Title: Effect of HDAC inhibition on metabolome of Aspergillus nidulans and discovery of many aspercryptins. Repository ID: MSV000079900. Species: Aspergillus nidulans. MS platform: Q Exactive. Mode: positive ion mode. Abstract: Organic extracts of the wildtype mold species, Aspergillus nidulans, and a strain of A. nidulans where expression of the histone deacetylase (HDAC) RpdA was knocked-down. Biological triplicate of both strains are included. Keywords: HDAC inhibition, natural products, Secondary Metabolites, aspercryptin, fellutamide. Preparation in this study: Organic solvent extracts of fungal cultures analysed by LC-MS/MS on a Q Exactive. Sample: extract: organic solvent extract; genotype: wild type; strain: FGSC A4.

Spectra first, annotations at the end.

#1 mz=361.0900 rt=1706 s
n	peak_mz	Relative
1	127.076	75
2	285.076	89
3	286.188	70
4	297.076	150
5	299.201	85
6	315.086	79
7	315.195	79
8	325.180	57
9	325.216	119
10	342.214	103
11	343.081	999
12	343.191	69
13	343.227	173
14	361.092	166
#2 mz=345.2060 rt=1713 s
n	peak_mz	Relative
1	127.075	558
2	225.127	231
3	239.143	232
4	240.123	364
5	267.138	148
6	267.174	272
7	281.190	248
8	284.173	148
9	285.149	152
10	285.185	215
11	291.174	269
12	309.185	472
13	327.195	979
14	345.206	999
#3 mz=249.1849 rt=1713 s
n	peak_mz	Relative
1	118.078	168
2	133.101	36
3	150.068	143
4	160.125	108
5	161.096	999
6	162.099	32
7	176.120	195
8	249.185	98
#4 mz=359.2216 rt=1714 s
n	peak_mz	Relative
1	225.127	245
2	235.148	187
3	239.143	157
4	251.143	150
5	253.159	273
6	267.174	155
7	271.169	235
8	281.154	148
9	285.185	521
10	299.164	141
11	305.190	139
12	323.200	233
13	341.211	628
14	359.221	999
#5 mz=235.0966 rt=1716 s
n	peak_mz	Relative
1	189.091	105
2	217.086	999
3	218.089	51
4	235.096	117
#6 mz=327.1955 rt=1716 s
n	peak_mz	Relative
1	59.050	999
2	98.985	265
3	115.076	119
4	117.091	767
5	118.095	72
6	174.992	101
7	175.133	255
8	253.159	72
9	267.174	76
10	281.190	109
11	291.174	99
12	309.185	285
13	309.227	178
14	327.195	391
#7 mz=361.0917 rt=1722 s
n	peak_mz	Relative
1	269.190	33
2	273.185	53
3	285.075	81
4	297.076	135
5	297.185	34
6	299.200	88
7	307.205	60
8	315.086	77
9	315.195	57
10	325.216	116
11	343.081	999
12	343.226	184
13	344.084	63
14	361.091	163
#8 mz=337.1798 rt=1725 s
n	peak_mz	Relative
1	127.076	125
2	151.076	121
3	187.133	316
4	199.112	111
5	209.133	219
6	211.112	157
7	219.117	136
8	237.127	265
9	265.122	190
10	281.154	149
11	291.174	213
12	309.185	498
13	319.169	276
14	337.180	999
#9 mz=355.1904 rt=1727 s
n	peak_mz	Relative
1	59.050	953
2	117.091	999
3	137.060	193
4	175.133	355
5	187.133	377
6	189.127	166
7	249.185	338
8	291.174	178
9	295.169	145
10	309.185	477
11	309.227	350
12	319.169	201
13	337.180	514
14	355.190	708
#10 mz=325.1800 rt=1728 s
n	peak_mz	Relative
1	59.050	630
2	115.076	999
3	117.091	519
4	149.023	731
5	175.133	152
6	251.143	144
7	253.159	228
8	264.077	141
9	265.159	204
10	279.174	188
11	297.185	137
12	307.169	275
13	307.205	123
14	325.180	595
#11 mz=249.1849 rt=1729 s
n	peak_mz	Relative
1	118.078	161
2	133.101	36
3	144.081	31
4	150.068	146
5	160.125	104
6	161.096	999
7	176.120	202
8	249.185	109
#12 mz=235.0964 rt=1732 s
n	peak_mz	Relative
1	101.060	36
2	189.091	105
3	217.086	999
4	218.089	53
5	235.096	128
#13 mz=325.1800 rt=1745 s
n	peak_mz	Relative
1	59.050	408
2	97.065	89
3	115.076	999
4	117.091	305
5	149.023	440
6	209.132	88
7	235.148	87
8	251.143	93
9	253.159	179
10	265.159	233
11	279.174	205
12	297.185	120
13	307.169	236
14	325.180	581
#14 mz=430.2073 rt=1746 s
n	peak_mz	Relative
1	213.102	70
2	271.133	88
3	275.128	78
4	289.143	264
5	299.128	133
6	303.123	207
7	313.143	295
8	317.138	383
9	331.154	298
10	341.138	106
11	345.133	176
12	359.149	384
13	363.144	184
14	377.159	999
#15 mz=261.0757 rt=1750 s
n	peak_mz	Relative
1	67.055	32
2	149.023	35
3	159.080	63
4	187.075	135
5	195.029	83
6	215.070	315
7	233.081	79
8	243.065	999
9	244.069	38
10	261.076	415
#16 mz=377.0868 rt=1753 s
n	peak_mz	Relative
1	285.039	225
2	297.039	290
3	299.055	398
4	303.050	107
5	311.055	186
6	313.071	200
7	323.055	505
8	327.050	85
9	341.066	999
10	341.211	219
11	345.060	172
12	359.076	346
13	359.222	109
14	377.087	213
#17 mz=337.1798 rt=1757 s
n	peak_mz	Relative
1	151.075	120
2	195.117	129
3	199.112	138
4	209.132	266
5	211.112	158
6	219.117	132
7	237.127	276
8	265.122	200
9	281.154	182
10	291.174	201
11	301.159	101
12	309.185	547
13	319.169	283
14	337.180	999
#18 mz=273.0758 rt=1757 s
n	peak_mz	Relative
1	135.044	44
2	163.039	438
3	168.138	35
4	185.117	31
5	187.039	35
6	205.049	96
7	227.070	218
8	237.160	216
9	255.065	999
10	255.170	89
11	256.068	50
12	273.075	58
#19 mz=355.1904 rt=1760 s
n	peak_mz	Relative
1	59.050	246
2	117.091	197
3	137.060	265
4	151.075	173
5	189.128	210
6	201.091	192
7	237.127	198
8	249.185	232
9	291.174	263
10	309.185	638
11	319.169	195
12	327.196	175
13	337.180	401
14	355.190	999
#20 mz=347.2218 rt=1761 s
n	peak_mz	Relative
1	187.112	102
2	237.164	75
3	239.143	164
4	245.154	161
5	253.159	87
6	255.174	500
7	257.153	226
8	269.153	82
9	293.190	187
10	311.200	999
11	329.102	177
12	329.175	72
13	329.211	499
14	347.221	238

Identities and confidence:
1 (361.0900): Ion C18H17O8+, likely [M+H]+ of C18H16O8; structure open.
Ranked candidates for C18H16O8 [M+H]+: versiconol, O=C1c2cc(O)cc(O)c2C(=O)c2c1cc(O)c(C(CO)CCO)c2O 13% | Cc1cc(O)c(C=O)c2c1COc1c(CO)c(O)c3c(c1O2)C(O)OC3 8% | none of these 79%
Peaks: 361.092 C18H17O8+ (precursor) | 343.081 C18H15O7+ loss of H2O | 315.086 C17H15O6+ loss of CH2O2 | 297.076 C17H13O5+ loss of CH2O2 + H2O | 285.076 C16H13O5+ loss of C2H4O3 | 127.076 C7H11O2+
2 (345.2060): Ion formula C21H29O4+; adduct and structure open.
Peaks: 345.206 C21H29O4+ (precursor) | 327.195 C21H27O3+ loss of H2O | 309.185 C21H25O2+ loss of 2 H2O | 291.174 C21H23O+ loss of 3 H2O | 285.185 C19H25O2+ loss of C2H4O2 | 285.149 C18H21O3+ loss of C3H8O | 281.190 C20H25O+ loss of CH2O2 + H2O | 267.174 C19H23O+ loss of C2H6O3 | 267.138 C18H19O2+ loss of C3H10O2 | 239.143 C17H19O+ loss of C4H10O3 | 225.127 C16H17O+ loss of C5H12O3 | 127.075 C7H11O2+
3 (249.1849): Ion formula C16H25O2+; adduct and structure open.
Peaks: 249.185 C16H25O2+ (precursor) | 176.120 C12H16O+• | 161.096 C11H13O+ loss of C5H12O | 160.125 C12H16+• | 150.068 C9H10O2+• | 118.078 C9H10+•
4 (359.2216): Ion formula C22H31O4+; adduct and structure open.
Peaks: 359.221 C22H31O4+ (precursor) | 341.211 C22H29O3+ loss of H2O | 323.200 C22H27O2+ loss of 2 H2O | 305.190 C22H25O+ loss of 3 H2O | 299.164 C19H23O3+ loss of C3H8O | 285.185 C19H25O2+ loss of C3H6O2 | 281.154 C19H21O2+ loss of C3H10O2 | 271.169 C18H23O2+ loss of C4H8O2 | 267.174 C19H23O+ loss of C3H8O3 | 253.159 C18H21O+ loss of C4H10O3 | 239.143 C17H19O+ loss of C5H12O3 | 225.127 C16H17O+ loss of C6H14O3
5 (235.0966): Ion C13H15O4+, likely [M+H]+ of C13H14O4; structure open.
Peaks: 235.096 C13H15O4+ (precursor) | 217.086 C13H13O3+ loss of H2O | 189.091 C12H13O2+ loss of CH2O2
6 (327.1955): Ion formula C21H27O3+; adduct and structure open.
Peaks: 327.195 C21H27O3+ (precursor) | 309.185 C21H25O2+ loss of H2O | 291.174 C21H23O+ loss of 2 H2O | 281.190 C20H25O+ loss of CH2O2 | 267.174 C19H23O+ loss of C2H4O2 | 253.159 C18H21O+ loss of C3H6O2 | 175.133 C9H19O3+ loss of C12H8 | 117.091 C6H13O2+ | 115.076 C6H11O2+ | 59.050 C3H7O+
7 (361.0917): Ion C18H17O8+, likely [M+H]+ of C18H16O8; structure open.
Ranked candidates for C18H16O8 [M+H]+: versiconol, O=C1c2cc(O)cc(O)c2C(=O)c2c1cc(O)c(C(CO)CCO)c2O 13% | Cc1cc(O)c(C=O)c2c1COc1c(CO)c(O)c3c(c1O2)C(O)OC3 8% | none of these 79%
Peaks: 361.091 C18H17O8+ (precursor) | 343.081 C18H15O7+ loss of H2O | 315.086 C17H15O6+ loss of CH2O2 | 297.076 C17H13O5+ loss of CH2O2 + H2O | 285.075 C16H13O5+ loss of C2H4O3
8 (337.1798): Ion formula C22H25O3+; adduct and structure open.
Peaks: 337.180 C22H25O3+ (precursor) | 319.169 C22H23O2+ loss of H2O | 309.185 C21H25O2+ loss of CO | 291.174 C21H23O+ loss of CH2O2 | 281.154 C19H21O2+ loss of C3H4O | 265.122 C18H17O2+ loss of C4H8O | 237.127 C17H17O+ loss of C5H8O2 | 219.117 C17H15+ loss of C5H10O3 | 211.112 C15H15O+ loss of C7H10O2 | 209.133 C16H17+ loss of C6H8O3 | 199.112 C14H15O+ loss of C8H10O2 | 187.133 C10H19O3+ loss of C12H6 | 151.076 C9H11O2+ loss of C13H14O | 127.076 C7H11O2+
9 (355.1904): Ion formula C22H27O4+; adduct and structure open.
Peaks: 355.190 C22H27O4+ (precursor) | 337.180 C22H25O3+ loss of H2O | 319.169 C22H23O2+ loss of 2 H2O | 309.185 C21H25O2+ loss of CH2O2 | 295.169 C20H23O2+ loss of C2H4O2 | 291.174 C21H23O+ loss of CH2O2 + H2O | 189.127 C13H17O+ loss of C9H10O3 | 187.133 C10H19O3+ loss of C12H8O | 175.133 C9H19O3+ loss of C13H8O | 137.060 C8H9O2+ | 117.091 C6H13O2+ | 59.050 C3H7O+
10 (325.1800): Ion formula C21H25O3+; adduct and structure open.
Peaks: 325.180 C21H25O3+ (precursor) | 307.169 C21H23O2+ loss of H2O | 297.185 C20H25O2+ loss of CO | 279.174 C20H23O+ loss of CH2O2 | 265.159 C19H21O+ loss of C2H4O2 | 253.159 C18H21O+ loss of C3H4O2 | 251.143 C18H19O+ loss of C3H6O2 | 175.133 C9H19O3+ loss of C12H6 | 149.023 C8H5O3+ loss of C13H20 | 117.091 C6H13O2+ | 115.076 C6H11O2+ | 59.050 C3H7O+
11 (249.1849): Ion formula C16H25O2+; adduct and structure open.
Peaks: 249.185 C16H25O2+ (precursor) | 176.120 C12H16O+• | 161.096 C11H13O+ loss of C5H12O | 160.125 C12H16+• | 150.068 C9H10O2+• | 118.078 C9H10+•
12 (235.0964): Ion C13H15O4+, likely [M+H]+ of C13H14O4; structure open.
Peaks: 235.096 C13H15O4+ (precursor) | 217.086 C13H13O3+ loss of H2O | 189.091 C12H13O2+ loss of CH2O2
13 (325.1800): Ion formula C21H25O3+; adduct and structure open.
Peaks: 325.180 C21H25O3+ (precursor) | 307.169 C21H23O2+ loss of H2O | 297.185 C20H25O2+ loss of CO | 279.174 C20H23O+ loss of CH2O2 | 265.159 C19H21O+ loss of C2H4O2 | 253.159 C18H21O+ loss of C3H4O2 | 251.143 C18H19O+ loss of C3H6O2 | 235.148 C18H19+ loss of C3H6O3 | 209.132 C16H17+ loss of C5H8O3 | 149.023 C8H5O3+ loss of C13H20 | 117.091 C6H13O2+ | 115.076 C6H11O2+ | 97.065 C6H9O+ | 59.050 C3H7O+
14 (430.2073): Ion C20H32NO9+, likely [M+NH4]+ of C20H28O9; structure open.
Peaks: 377.159 C20H25O7+ loss of 2 H2O + NH3 | 363.144 C19H23O7+ loss of CH9NO2 | 359.149 C20H23O6+ loss of H9NO3 | 345.133 C19H21O6+ loss of CH11NO3 | 341.138 C20H21O5+ loss of H11NO4 | 331.154 C19H23O5+ loss of CH9NO4 | 317.138 C18H21O5+ loss of C2H11NO4 | 313.143 C19H21O4+ loss of CH11NO5 | 303.123 C17H19O5+ loss of C3H13NO4 | 299.128 C18H19O4+ loss of C2H13NO5 | 289.143 C17H21O4+ loss of C3H11NO5 | 271.133 C17H19O3+ loss of C3H13NO6
15 (261.0757): Ion C14H13O5+, likely [M+H]+ of C14H12O5; structure open. Likely class: Benzodioxins.
Ranked candidates for C14H12O5 [M+H]+: Gibellulin B, Cc1cc(O)c2c(c1)Oc1c(O)c(O)cc(C)c1O2 9% | Gibellulin A, Cc1cc(O)c2c(c1)Oc1c(C)cc(O)c(O)c1O2 6% | 4,8-dimethyldibenzo-p-dioxin-1,2,7-triol, Cc1cc2c(cc1O)Oc1c(C)cc(O)c(O)c1O2 5% | 2,6,7-trihydroxy-9-methyl-2,9-dihydroxanthen-3-one, CC1C2=CC(O)C(=O)C=C2Oc2cc(O)c(O)cc21 5% | CC1=C(c2c(O)cc(C)cc2O)C(O)=CC(=O)C1=O 4% | none of these 71%
Peaks: 261.076 C14H13O5+ (precursor) | 243.065 C14H11O4+ loss of H2O | 233.081 C13H13O4+ loss of CO | 215.070 C13H11O3+ loss of CH2O2 | 195.029 C9H7O5+ loss of C5H6 | 187.075 C12H11O2+ loss of C2H2O3 | 159.080 C11H11O+ loss of C3H2O4
16 (377.0868): Ion formula C18H17O9+; adduct and structure open.
Peaks: 377.087 C18H17O9+ (precursor) | 359.076 C18H15O8+ loss of H2O | 345.060 C17H13O8+ loss of CH4O | 341.066 C18H13O7+ loss of 2 H2O | 327.050 C17H11O7+ loss of CH6O2 | 323.055 C18H11O6+ loss of 3 H2O | 313.071 C17H13O6+ loss of CH2O2 + H2O | 311.055 C17H11O6+ loss of CH6O3 | 303.050 C15H11O7+ loss of C3H6O2 | 299.055 C16H11O6+ loss of C2H6O3 | 297.039 C16H9O6+ loss of C2H8O3 | 285.039 C15H9O6+ loss of C3H8O3
17 (337.1798): Ion formula C22H25O3+; adduct and structure open. May be an in-source fragment of 19.
Peaks: 337.180 C22H25O3+ (precursor) | 319.169 C22H23O2+ loss of H2O | 309.185 C21H25O2+ loss of CO | 301.159 C22H21O+ loss of 2 H2O | 291.174 C21H23O+ loss of CH2O2 | 281.154 C19H21O2+ loss of C3H4O | 265.122 C18H17O2+ loss of C4H8O | 237.127 C17H17O+ loss of C5H8O2 | 219.117 C17H15+ loss of C5H10O3 | 211.112 C15H15O+ loss of C7H10O2 | 209.132 C16H17+ loss of C6H8O3 | 199.112 C14H15O+ loss of C8H10O2 | 195.117 C15H15+ loss of C7H10O3 | 151.075 C9H11O2+ loss of C13H14O
18 (273.0758): Ion C15H13O5+, likely [M+H]+ of C15H12O5; structure open. Likely class: Benzofurans.
Ranked candidates for C15H12O5 [M+H]+: Isopestacin, Cc1cc(O)c2c(c1)C(c1c(O)cccc1O)OC2=O 19% | Cc1cc(O)c2c(c1)C(=O)OC2c1c(O)cccc1O 15% | 1,6,10-trihydroxy-8-methyl-6H-benzo[c][1]benzoxepin-11-one, Cc1cc(O)c2c(c1)C(O)Oc1cccc(O)c1C2=O 5% | 2,3-bis(furan-2-ylmethylidene)-4-oxopentanoic acid, CC(=O)C(=Cc1ccco1)C(=Cc1ccco1)C(=O)O 3% | none of these 58%
Peaks: 273.075 C15H13O5+ (precursor) | 255.065 C15H11O4+ loss of H2O | 227.070 C14H11O3+ loss of CH2O2 | 205.049 C11H9O4+ loss of C4H4O | 163.039 C9H7O3+ loss of C6H6O2 | 135.044 C8H7O2+ loss of C7H6O3
19 (355.1904): Ion formula C22H27O4+; adduct and structure open.
Peaks: 355.190 C22H27O4+ (precursor) | 337.180 C22H25O3+ loss of H2O | 327.196 C21H27O3+ loss of CO | 319.169 C22H23O2+ loss of 2 H2O | 309.185 C21H25O2+ loss of CH2O2 | 291.174 C21H23O+ loss of CH2O2 + H2O | 237.127 C17H17O+ loss of C5H10O3 | 201.091 C13H13O2+ loss of C9H14O2 | 189.128 C13H17O+ loss of C9H10O3 | 151.075 C9H11O2+ | 137.060 C8H9O2+ | 117.091 C6H13O2+ | 59.050 C3H7O+
20 (347.2218): Ion C21H31O4+, likely [M+H]+ of C21H30O4; structure open.
Ranked candidates for C21H30O4 [M+H]+: 13,14-dehydro-15-cyclohexyl Carbaprostacyclin, O=C(O)CCCC=C1CC2CC(O)C(C#CC3(O)CCCCC3)C2C1 15% | CC#CCCC(O)C=CC1C(O)CC2CC(=CCCCC(=O)O)CC21 9% | CC#CCC(C)C(O)C=CC1CCC(=O)C1CC=CCCCC(=O)O 6% | none of these 70%
Peaks: 347.221 C21H31O4+ (precursor) | 329.211 C21H29O3+ loss of H2O | 311.200 C21H27O2+ loss of 2 H2O | 293.190 C21H25O+ loss of 3 H2O | 269.153 C18H21O2+ loss of C3H10O2 | 257.153 C17H21O2+ loss of C4H10O2 | 255.174 C18H23O+ loss of C3H8O3 | 253.159 C18H21O+ loss of C3H10O3 | 245.154 C16H21O2+ loss of C5H10O2 | 237.164 C18H21+ loss of C3H10O4 | 187.112 C13H15O+ loss of C8H16O3
